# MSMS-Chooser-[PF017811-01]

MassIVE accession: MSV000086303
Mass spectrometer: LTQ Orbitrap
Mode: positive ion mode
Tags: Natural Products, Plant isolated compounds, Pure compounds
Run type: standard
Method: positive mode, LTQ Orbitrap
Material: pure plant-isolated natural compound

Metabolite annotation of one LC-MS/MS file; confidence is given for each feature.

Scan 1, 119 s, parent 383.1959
383.197 999 C22H27N2O4+ precursor
365.186 289 C22H25N2O3+
267.148 131 C17H19N2O+
249.137 45 C17H17N2+
225.135 31 C12H19NO3+•
213.103 46 C13H13N2O+
207.091 72 C14H11N2+
195.092 40 C13H11N2+
183.091 213 C12H11N2+
92.004 42
Interpretation: Ion C22H27N2O4+, likely [M+H]+ of C22H26N2O4; structure open.

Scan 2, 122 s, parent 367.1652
367.165 999 C21H23N2O4+ precursor
349.154 31 C21H21N2O3+
335.136 28
318.135 85 C20H18N2O2+•
307.144 56 C19H19N2O2+
303.113 21 C19H15N2O2+
289.128 22
289.096 135 C18H13N2O2+
279.075 27 C16H11N2O3+
275.117 72 C18H15N2O+
260.131 28 C18H16N2+•
251.117 134 C16H15N2O+
235.123 21 C16H15N2+
207.092 20 C14H11N2+
188.070 20 C11H10NO2+
185.071 23 C11H9N2O+
170.059 15 C11H8NO+
104.105 12
50.903 10
Interpretation: Ion C21H23N2O4+, likely [M+H]+ of C21H22N2O4; structure open.

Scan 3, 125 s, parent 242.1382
242.138 177 C12H20NO4+ precursor
210.112 612 C11H16NO3+
180.984 30
178.086 21
168.102 999 C9H14NO2+
166.086 98 C9H12NO2+
154.086 212 C8H12NO2+
140.107 23
139.075 304 C8H11O2+
139.038 41 C7H7O3+
136.075 153 C8H10NO+
126.055 44 C6H8NO2+
111.044 100 C6H7O2+
84.960 69
Interpretation: Composition C12H20NO4+; not identified further.

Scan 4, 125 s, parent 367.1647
367.165 999 C21H23N2O4+ precursor
349.154 28 C21H21N2O3+
335.137 14
318.136 96 C20H18N2O2+•
289.129 17
289.096 204 C18H13N2O2+
289.066 17
279.077 39 C16H11N2O3+
274.110 10
265.060 8 C15H9N2O3+
260.130 31 C18H16N2+•
258.115 25 C18H14N2+•
251.117 210 C16H15N2O+
249.064 10
235.085 11 C15H11N2O+
231.091 13 C16H11N2+
185.070 32 C11H9N2O+
84.912 7
66.033 8
51.999 6
Interpretation: Ion C21H23N2O4+, likely [M+H]+ of C21H22N2O4; structure open.

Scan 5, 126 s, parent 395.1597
395.159 909 C22H23N2O5+ precursor
377.149 30
363.133 690 C21H19N2O4+
349.117 156 C20H17N2O4+
335.138 999 C20H19N2O3+
331.107 532 C20H15N2O3+
307.108 34
304.118 29
303.112 610 C19H15N2O2+
288.088 26
276.123 21
275.117 867 C18H15N2O+
275.081 143 C17H11N2O2+
274.073 59
261.101 28
247.085 41 C16H11N2O+
213.066 44 C12H9N2O2+
185.071 200 C11H9N2O+
167.060 22
Interpretation: Composition C22H23N2O5+; not identified further.

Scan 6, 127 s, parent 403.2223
403.222 999 C22H31N2O5+ precursor
385.211 337 C22H29N2O4+
367.202 466 C22H27N2O3+
355.291 47
298.712 46
268.155 93 C14H22NO4+
251.154 62 C17H19N2+
240.159 74 C13H22NO3+
197.107 112 C13H13N2+
194.081 63 C10H12NO3+
180.103 40 C10H14NO2+
160.075 114 C10H10NO+
152.107 39 C9H14NO+
Interpretation: Composition C22H31N2O5+; not identified further.
Chance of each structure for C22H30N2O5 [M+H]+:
  CCC1C[N+]2([O-])CCC3(Nc4ccccc4C3O)C2CC1C(=COC)C(=O)OC (in silico), p=10%
  CCC1CN2CC(O)C3(Nc4ccccc4C3O)C2CC1C(=COC)C(=O)OC (in silico), p=3%
  not listed, p=87%

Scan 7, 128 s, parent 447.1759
447.176 277 C22H27N2O8+ precursor
429.164 243 C22H25N2O7+
419.181 83 C21H27N2O7+
411.156 111 C22H23N2O6+
401.170 53 C21H25N2O6+
390.155 52 C20H24NO7+
379.128 271 C21H19N2O5+
284.114 48 C13H18NO6+
254.102 43 C12H16NO5+
234.076 39
222.076 194 C11H12NO4+
200.106 60 C13H14NO+
180.101 85 C10H14NO2+
168.081 61 C12H10N+
167.070 44 C9H11O3+
158.060 999 C10H8NO+
148.075 77 C9H10NO+
144.081 96 C10H10N+
141.054 129 C7H9O3+
130.065 375 C9H8N+
95.013 38
57.034 48 C3H5O+
Interpretation: Best ion formula, uncertain: C22H27N2O8+.

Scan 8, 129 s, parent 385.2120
385.212 999 C22H29N2O4+ precursor
367.201 244 C22H27N2O3+
363.943 18
353.186 114 C21H25N2O3+
302.762 18
293.165 23 C19H21N2O+
267.149 105 C17H19N2O+
251.154 91 C17H19N2+
249.138 42 C17H17N2+
213.103 22 C13H13N2O+
197.108 195 C13H13N2+
168.102 19 C9H14NO2+
168.081 38 C12H10N+
160.076 102 C10H10NO+
158.060 20 C10H8NO+
156.081 21 C11H10N+
144.081 36 C10H10N+
130.066 20 C9H8N+
115.037 21
110.097 26 C7H12N+
108.080 18 C7H10N+
75.889 14
Interpretation: Composition C22H29N2O4+; not identified further.

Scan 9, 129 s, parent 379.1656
379.166 999 C22H23N2O4+ precursor
347.139 584 C21H19N2O3+
332.114 39
331.108 13
319.144 284 C20H19N2O2+
319.107 45 C19H15N2O3+
317.094 37
304.122 68 C19H16N2O2+•
291.149 266 C19H19N2O+
291.114 49
289.133 95 C19H17N2O+
287.118 22
275.117 14
275.081 22
261.102 39 C17H13N2O+
260.095 13
259.086 13
248.094 27
247.124 13
220.100 19
213.066 21
185.071 48 C11H9N2O+
Interpretation: Ion C22H23N2O4+, likely [M+H]+ of C22H22N2O4; structure open.

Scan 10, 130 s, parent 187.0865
187.086 999 C11H11N2O+ precursor
181.951 102
169.076 18 C11H9N2+
163.940 85
160.075 26 C10H10NO+
159.091 370 C10H11N2+
158.083 21
158.060 30 C10H8NO+
146.961 32
144.081 76 C10H10N+
142.065 23 C10H8N+
135.946 21
132.081 170 C9H10N+
130.065 26 C9H8N+
128.951 54
123.945 35
119.975 30
105.934 58
90.948 23
74.953 19
72.937 23
55.935 101
Interpretation: Ion C11H11N2O+, likely [M+H]+ of C11H10N2O; structure open.

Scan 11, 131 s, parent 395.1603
395.161 999 C22H23N2O5+ precursor
377.151 34 C22H21N2O4+
363.134 387 C21H19N2O4+
349.118 79 C20H17N2O4+
345.123 127 C21H17N2O3+
335.139 428 C20H19N2O3+
331.108 295 C20H15N2O3+
307.144 30 C19H19N2O2+
304.121 24
303.113 335 C19H15N2O2+
302.104 28
292.084 61 C17H12N2O3+•
285.102 21 C19H13N2O+
277.061 78 C16H9N2O3+
275.118 410 C18H15N2O+
275.083 54
274.074 31
251.119 22 C16H15N2O+
223.087 28 C14H11N2O+
213.066 22 C12H9N2O2+
185.072 97 C11H9N2O+
167.060 23 C11H7N2+
Interpretation: Ion C22H23N2O5+, likely [M+H]+ of C22H22N2O5; structure open.

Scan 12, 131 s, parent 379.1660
379.165 999 C22H23N2O4+ precursor
347.139 528 C21H19N2O3+
332.115 29
331.107 17
319.144 267 C20H19N2O2+
319.108 12
317.092 33 C19H13N2O3+
315.114 12
304.120 60 C19H16N2O2+•
291.149 265 C19H19N2O+
291.113 43 C18H15N2O2+
289.133 90 C19H17N2O+
287.118 21
275.081 18
261.103 39 C17H13N2O+
259.087 15
251.118 14
248.094 17
247.123 16
220.099 15
213.066 13
185.071 55 C11H9N2O+
Interpretation: Ion C22H23N2O4+, likely [M+H]+ of C22H22N2O4; structure open.

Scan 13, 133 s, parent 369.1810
369.181 999 C21H25N2O4+ precursor
291.112 56 C18H15N2O2+
253.133 215 C16H17N2O+
223.751 17
188.070 117 C11H10NO2+
154.817 22
123.081 36 C8H11O+
92.004 41
75.045 23 C3H7O2+
67.004 19
56.966 14
Interpretation: Composition C21H25N2O4+; not identified further.

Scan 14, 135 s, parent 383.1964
383.195 999 C22H27N2O4+ precursor
365.186 639 C22H25N2O3+
333.158 70 C21H21N2O2+
323.137 80
267.148 76 C17H19N2O+
249.138 114 C17H17N2+
223.123 51 C15H15N2+
195.091 74 C13H11N2+
183.092 87 C12H11N2+
158.059 59 C10H8NO+
Interpretation: Composition C22H27N2O4+; not identified further.

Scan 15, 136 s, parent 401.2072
401.207 545 C22H29N2O5+ precursor
383.196 999 C22H27N2O4+
366.192 172 C22H26N2O3+•
365.185 772 C22H25N2O3+
365.139 44
351.170 271 C21H23N2O3+
267.148 155 C17H19N2O+
249.138 183 C17H17N2+
226.144 89 C12H20NO3+
213.102 124 C13H13N2O+
196.097 135 C10H14NO3+
195.091 166 C13H11N2+
183.091 79 C12H11N2+
182.084 228 C12H10N2+•
168.081 63 C12H10N+
158.060 253 C10H8NO+
156.081 52 C11H10N+
144.080 46 C10H10N+
130.065 105 C9H8N+
110.096 51 C7H12N+
75.044 47 C3H7O2+
56.050 46 C3H6N+
Interpretation: Ion C22H29N2O5+, likely [M+H]+ of C22H28N2O5; structure open.

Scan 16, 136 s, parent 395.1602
395.158 999 C22H23N2O5+ precursor
377.185 391
363.133 451 C21H19N2O4+
349.154 109 C21H21N2O3+
349.117 98 C20H17N2O4+
335.138 592 C20H19N2O3+
331.107 373 C20H15N2O3+
317.128 66 C20H17N2O2+
303.112 367 C19H15N2O2+
277.132 62 C18H17N2O+
275.117 468 C18H15N2O+
275.082 78 C17H11N2O2+
274.073 35
195.065 227 C10H11O4+
185.070 118 C11H9N2O+
169.076 80 C11H9N2+
163.039 50 C9H7O3+
151.075 107 C9H11O2+
135.044 71 C8H7O2+
123.080 83 C8H11O+
107.049 33 C7H7O+
79.054 38 C6H7+
Interpretation: Ion C22H23N2O5+, likely [M+H]+ of C22H22N2O5; structure open.

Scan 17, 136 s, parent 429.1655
429.163 999 C22H25N2O7+ precursor
397.136 131
379.128 604 C21H19N2O5+
351.132 192 C20H19N2O4+
347.101 398 C20H15N2O4+
319.109 139 C19H15N2O3+
313.153 207 C18H21N2O3+
311.137 103 C18H19N2O3+
295.107 161 C17H15N2O3+
267.112 373 C16H15N2O2+
217.060 193 C11H9N2O3+
213.065 115 C12H9N2O2+
181.085 238 C10H13O3+
174.054 304 C10H8NO2+
158.060 397 C10H8NO+
153.091 258 C9H13O2+
150.091 192 C9H12NO+
149.059 158 C9H9O2+
139.038 108 C7H7O3+
123.080 120 C8H11O+
121.064 102 C8H9O+
93.070 206 C7H9+
Interpretation: Composition C22H25N2O7+; not identified further.

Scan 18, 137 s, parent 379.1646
379.163 999 C22H23N2O4+ precursor
347.139 528 C21H19N2O3+
332.116 37
319.143 287 C20H19N2O2+
304.121 47
291.148 208 C19H19N2O+
291.116 63
289.135 69 C19H17N2O+
251.117 33 C16H15N2O+
191.053 33
149.857 40
127.911 35
92.004 62
79.054 30 C6H7+
75.045 64 C3H7O2+
Interpretation: Ion C22H23N2O4+, likely [M+H]+ of C22H22N2O4; structure open.

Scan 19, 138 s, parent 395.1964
395.198 911 C23H27N2O4+ precursor
377.187 343 C23H25N2O3+
363.133 682
349.155 108 C21H21N2O3+
349.118 158
335.139 999 C20H19N2O3+
331.143 41 C21H19N2O2+
331.107 440
317.129 74 C20H17N2O2+
307.144 363 C19H19N2O2+
305.128 63 C19H17N2O2+
304.119 177 C19H16N2O2+•
303.113 344
277.134 78 C18H17N2O+
275.117 674 C18H15N2O+
275.085 81
264.125 124 C17H16N2O+•
195.065 170 C10H11O4+
185.071 65 C11H9N2O+
151.075 95 C9H11O2+
135.044 44 C8H7O2+
75.045 47 C3H7O2+
Interpretation: Composition C23H27N2O4+; not identified further.
Chance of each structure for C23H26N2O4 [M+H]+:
  Brucine, COc1cc2c(cc1OC)C13CCN4CC5=CCOC6CC(=O)N2C1C6C5CC43, p=13%
  not listed, p=87%

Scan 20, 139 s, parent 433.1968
433.197 406 C22H29N2O7+ precursor
415.186 374 C22H27N2O6+
383.160 111 C21H23N2O5+
270.133 265 C13H20NO5+
242.138 891 C12H20NO4+
238.107 75 C12H16NO4+
224.128 113 C12H18NO3+
213.111 53 C11H17O4+
210.112 638 C11H16NO3+
192.102 60 C11H14NO2+
182.117 175 C10H16NO2+
181.086 120 C10H13O3+
180.102 68 C10H14NO2+
178.086 139 C10H12NO2+
158.060 999 C10H8NO+
153.091 42 C9H13O2+
150.091 80 C9H12NO+
149.060 82 C9H9O2+
135.080 45 C9H11O+
130.065 215 C9H8N+
108.081 51 C7H10N+
84.081 63 C5H10N+
Interpretation: Ion C22H29N2O7+, likely [M+H]+ of C22H28N2O7; structure open. Class: Indoles and derivatives.
